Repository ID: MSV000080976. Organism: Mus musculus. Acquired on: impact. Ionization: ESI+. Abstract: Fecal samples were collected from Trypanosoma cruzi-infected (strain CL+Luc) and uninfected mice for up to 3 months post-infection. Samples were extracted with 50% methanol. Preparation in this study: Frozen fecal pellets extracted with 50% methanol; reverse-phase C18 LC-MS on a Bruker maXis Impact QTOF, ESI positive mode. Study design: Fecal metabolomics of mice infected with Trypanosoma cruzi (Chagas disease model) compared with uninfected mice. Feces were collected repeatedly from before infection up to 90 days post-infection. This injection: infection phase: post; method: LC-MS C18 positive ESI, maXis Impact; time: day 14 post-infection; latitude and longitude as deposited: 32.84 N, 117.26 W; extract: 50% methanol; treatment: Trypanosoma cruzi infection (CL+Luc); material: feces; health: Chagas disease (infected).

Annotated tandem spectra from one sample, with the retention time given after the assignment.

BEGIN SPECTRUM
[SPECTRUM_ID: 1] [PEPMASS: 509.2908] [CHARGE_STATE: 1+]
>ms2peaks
85.0357 = 18
121.1068 = 5
126.0279 = 38
144.1077 = 14
162.1175 = 6
177.1691 = 11
180.1069 = 10 C7H18NO2S+
187.1522 = 4 C11H23S+
195.1778 = 8
223.1744 = 4
240.2001 = 5
241.1834 = 6
255.1737 = 7
259.1940 = 27
260.1980 = 6
297.2094 = 13 C17H29O4+
298.2088 = 4
325.2038 = 7
330.1776 = 15 C16H28NO4S+
343.1701 = 8
344.1717 = 4 C16H26NO7+
348.1847 = 7 C16H30NO5S+
382.2663 = 5 C18H40NO5S+
383.2935 = 16 C21H39N2O4+
384.2773 = 86 C21H38NO5+
385.2811 = 22
507.2766 = 13
509.2908 = 100 C23H45N2O8S+ precursor
END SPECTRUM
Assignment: C23H45N2O8S+; most likely C23H44N2O8S as [M+H]+. No structure assigned. Confidence 0.94. Retention time: 4.35 min.
Chance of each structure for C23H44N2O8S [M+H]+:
22% C[N+](C)(C)CC(CC(=O)[O-])OC(=O)CCCCCCCCCCCCC(=O)NCCS(=O)(=O)O (in silico)
78% not listed

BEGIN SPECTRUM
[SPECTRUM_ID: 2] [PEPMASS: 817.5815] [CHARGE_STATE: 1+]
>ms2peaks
147.1221 = 1
159.1221 = 5
161.1376 = 3
173.1375 = 2
181.1272 = 1
193.1266 = 1
195.1423 = 1
207.1423 = 1
213.1678 = 1
245.1575 = 1
247.1730 = 1
273.1886 = 1
313.2193 = 2
319.2452 = 2
337.2552 = 10 C24H33O+
338.2583 = 3
343.2661 = 2
345.2807 = 1
353.2503 = 2
355.2658 = 100 C24H35O2+
356.2691 = 28
357.2725 = 4
371.2608 = 2
373.2762 = 67 C24H37O3+
374.2796 = 20
375.2823 = 3
391.2868 = 4
392.2891 = 1
END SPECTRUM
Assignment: Best ion formula, uncertain: C48H81O10+. Confidence 0.72. Retention time: 4.99 min.
Chance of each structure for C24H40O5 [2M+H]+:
30% cholic acid, CC(CCC(=O)O)C1CCC2C3C(O)CC4CC(O)CCC4(C)C3CC(O)C12C
70% not listed

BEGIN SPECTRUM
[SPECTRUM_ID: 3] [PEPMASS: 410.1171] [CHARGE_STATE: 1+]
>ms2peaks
84.0873 = 3
86.1036 = 2
110.0771 = 3
116.0775 = 2
120.0874 = 3
129.1087 = 2
136.0812 = 4
146.0662 = 2
148.1160 = 2
209.9813 = 1
249.1078 = 2
254.0021 = 2
294.0349 = 4
295.1243 = 2
302.1872 = 3
307.1223 = 2 C22H15N2+
312.0410 = 3 C16H8F2N3S+ (loss of C6H10O)
313.1349 = 2 C21H17N2O+ (loss of CHF2NS)
322.1444 = 2 C21H18F2N+ (loss of CN2OS)
325.1344 = 6 C22H17N2O+ (loss of HF2NS)
331.1458 = 2
343.1471 = 13
352.0734 = 2 C19H12F2N3S+ (loss of C3H6O)
361.1580 = 3
361.2299 = 2
407.1948 = 2
407.2287 = 1
410.1169 = 100 C22H18F2N3OS+ precursor
END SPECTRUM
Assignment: Formula only (level 4): C22H17F2N3OS, [M+H]+. Retention time: 3.11 min.

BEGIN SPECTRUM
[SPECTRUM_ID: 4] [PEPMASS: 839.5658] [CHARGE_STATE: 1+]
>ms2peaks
355.2665 = 5 C24H35O2+
356.2685 = 2
373.2764 = 3
391.2873 = 1
429.2632 = 12
430.2683 = 4
431.2795 = 100
432.2832 = 26
433.2862 = 4
447.2700 = 1
449.2899 = 3
614.4020 = 1
632.4153 = 27
632.9165 = 24
633.4180 = 11
633.9206 = 3
634.4182 = 2
END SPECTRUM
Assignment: Ion formula C48H80NaO10+; adduct and structure open. Confidence 1.00. Retention time: 5.21 min.

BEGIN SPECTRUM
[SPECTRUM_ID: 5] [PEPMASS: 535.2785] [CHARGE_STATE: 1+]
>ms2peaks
70.0730 = 3
86.0681 = 4
86.1040 = 16
110.0764 = 4
112.0817 = 8
116.0773 = 44
120.0872 = 52
121.0900 = 5
130.0922 = 13
132.0712 = 54
133.0740 = 5
159.0845 = 4
199.1469 = 3
225.1647 = 36 C17H21+
226.1694 = 7
227.1432 = 3
243.1746 = 14
245.1537 = 100
246.1572 = 14
247.1563 = 3
253.1577 = 27 C13H21N2O3+
263.1436 = 79 C19H19O+
264.1458 = 13
271.1667 = 5 C13H23N2O4+
273.1488 = 50
274.1498 = 7
420.2129 = 5 C21H30N3O6+
533.2680 = 7
END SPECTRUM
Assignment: C26H39N4O8+; most likely C26H38N4O8 as [M+H]+. No structure assigned. Confidence 0.93. Retention time: 3.71 min.

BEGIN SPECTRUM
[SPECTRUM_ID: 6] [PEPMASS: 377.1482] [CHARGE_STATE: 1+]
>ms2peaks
69.0412 = 2
70.0742 = 2
84.0882 = 2
86.1039 = 3
99.0511 = 1
110.0783 = 2
120.0864 = 4
129.1083 = 3
147.1180 = 2
149.0647 = 1
156.0851 = 1
159.0986 = 3
166.0925 = 2
172.0910 = 19
173.0968 = 2
190.1032 = 1
198.0723 = 4
200.0874 = 6 C4H14N3O6+
216.0802 = 11
217.0839 = 2
218.1014 = 4
222.0818 = 1
243.0920 = 100
244.0941 = 11
245.0997 = 2
349.0865 = 1
359.1380 = 5 C17H19N4O5+ (loss of H2O)
377.1493 = 31 C17H21N4O6+ precursor
END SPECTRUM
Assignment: C17H20N4O6, seen as [M+H]+; assigned to Riboflavin, Cc1cc2nc3c(=O)[nH]c(=O)nc-3n(CC(O)C(O)C(O)CO)c2cc1C. Confidence 0.92. Retention time: 3.15 min.
Chance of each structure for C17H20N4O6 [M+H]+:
92% Riboflavin, Cc1cc2nc3c(=O)[nH]c(=O)nc-3n(CC(O)C(O)C(O)CO)c2cc1C
8% not listed

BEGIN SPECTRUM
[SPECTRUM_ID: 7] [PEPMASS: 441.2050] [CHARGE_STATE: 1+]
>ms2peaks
117.0391 = 3
145.0340 = 39
146.0379 = 5
149.0652 = 5
177.0599 = 100
178.0633 = 11
248.1360 = 2
265.1590 = 7 C19H21O+
266.1624 = 1
439.1785 = 3
END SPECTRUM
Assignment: C24H28N2O6, seen as [M+H]+; assigned to Diferuloyl putrescine, COc1cc(C=CC(=O)NCCCCNC(=O)C=Cc2ccc(O)c(OC)c2)ccc1O. Confidence 0.94. Retention time: 4.32 min.
Chance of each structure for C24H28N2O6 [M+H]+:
94% Diferuloyl putrescine, COc1cc(C=CC(=O)NCCCCNC(=O)C=Cc2ccc(O)c(OC)c2)ccc1O
6% not listed

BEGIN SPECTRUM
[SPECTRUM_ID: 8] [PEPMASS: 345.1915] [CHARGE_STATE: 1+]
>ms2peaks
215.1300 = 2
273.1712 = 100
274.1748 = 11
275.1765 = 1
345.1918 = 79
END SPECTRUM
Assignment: C15H30NaO7+; most likely C15H30O7 as [M+Na]+. No structure assigned. Confidence 0.98. Retention time: 4.02 min.
Chance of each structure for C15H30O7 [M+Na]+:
22% CC(O)COC(C)COC(C)COC(C)COCCC(=O)O
12% CC(O)COC(C)COC(C)COC(C)COC(C)C(=O)O (in silico)
7% CCCCOCCOCCOCCOCCOCCC(=O)O
59% not listed

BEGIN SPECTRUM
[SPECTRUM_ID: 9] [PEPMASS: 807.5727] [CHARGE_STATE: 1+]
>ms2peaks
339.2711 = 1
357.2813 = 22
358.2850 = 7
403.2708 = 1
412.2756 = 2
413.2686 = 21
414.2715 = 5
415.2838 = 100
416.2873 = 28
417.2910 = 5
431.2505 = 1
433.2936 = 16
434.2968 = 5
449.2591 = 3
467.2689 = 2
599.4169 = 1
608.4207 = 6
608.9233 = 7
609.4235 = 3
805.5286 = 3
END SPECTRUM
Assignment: Ion formula C48H80NaO8+; adduct and structure open. Likely class: Steroids and steroid derivatives. Confidence 1.00. Retention time: 6.19 min.

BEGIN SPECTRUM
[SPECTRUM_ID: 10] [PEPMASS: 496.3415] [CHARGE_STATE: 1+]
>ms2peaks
86.1037 = 5
104.1133 = 22
105.1172 = 1
125.0060 = 6
184.0782 = 100 C12H10NO+
185.0814 = 6
258.1132 = 2
313.2762 = 4 C19H37O3+
478.3300 = 4 C24H49NO6P+ (loss of H2O)
496.3400 = 15 C24H51NO7P+ precursor
END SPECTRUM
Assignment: Ion formula C24H51NO7P+; adduct and structure open. Confidence 0.99. Retention time: 6.66 min.
